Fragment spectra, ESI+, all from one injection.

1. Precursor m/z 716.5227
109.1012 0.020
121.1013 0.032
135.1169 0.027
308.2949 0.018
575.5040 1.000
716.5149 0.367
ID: [M+H]+ of PE 34:2, C39H74NO8P (rule-based lipid annotation).
Assigned peaks: 716.5149 = precursor | 575.5040 = C37H67O4+ loss of C2H8NO4P

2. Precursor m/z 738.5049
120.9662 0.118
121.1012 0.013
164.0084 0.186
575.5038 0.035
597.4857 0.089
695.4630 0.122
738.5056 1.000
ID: Ion C39H74NNaO8P+, likely [M+Na]+ of C39H74NO8P; structure open. Class: Glycerophospholipids.
Assigned peaks: 738.5056 = precursor | 695.4630 = C37H69NaO8P+ loss of C2H5N | 575.5038 = C37H67O4+ loss of C2H7NNaO4P | 164.0084 = C2H8NNaO4P+ | 121.1012 = C9H13+

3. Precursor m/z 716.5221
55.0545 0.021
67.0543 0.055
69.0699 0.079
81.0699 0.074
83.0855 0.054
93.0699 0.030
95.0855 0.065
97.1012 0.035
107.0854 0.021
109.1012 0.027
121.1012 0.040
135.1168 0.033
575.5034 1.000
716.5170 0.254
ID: PE 34:2, C39H74NO8P, [M+H]+; phosphatidylethanolamine by its class-specific fragments.
Assigned peaks: 716.5170 = precursor | 575.5034 = C37H67O4+ loss of C2H8NO4P | 121.1012 = C9H13+ | 95.0855 = C7H11+ | 83.0855 = C6H11+ | 81.0699 = C6H9+ | 69.0699 = C5H9+ | 67.0543 = C5H7+

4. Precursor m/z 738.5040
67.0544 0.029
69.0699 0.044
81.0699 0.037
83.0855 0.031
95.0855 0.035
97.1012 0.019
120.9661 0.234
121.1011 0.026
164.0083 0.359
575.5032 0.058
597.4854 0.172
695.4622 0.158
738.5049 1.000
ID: Ion C39H74NNaO8P+, likely [M+Na]+ of C39H74NO8P; structure open. Class: Glycerophospholipids.
Assigned peaks: 738.5049 = precursor | 695.4622 = C37H69NaO8P+ loss of C2H5N | 575.5032 = C37H67O4+ loss of C2H7NNaO4P | 164.0083 = C2H8NNaO4P+ | 121.1011 = C9H13+ | 97.1012 = C7H13+ | 95.0855 = C7H11+ | 83.0855 = C6H11+ | 81.0699 = C6H9+ | 69.0699 = C5H9+ | 67.0544 = C5H7+

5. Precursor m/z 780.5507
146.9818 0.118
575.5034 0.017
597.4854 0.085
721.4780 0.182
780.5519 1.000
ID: Ion C42H80NNaO8P+, likely [M+Na]+ of C42H80NO8P; structure open. Class: Glycerophospholipids.
Assigned peaks: 780.5519 = precursor | 721.4780 = C39H71NaO8P+ loss of C3H9N | 575.5034 = C37H67O4+ | 146.9818 = C2H5NaO4P+
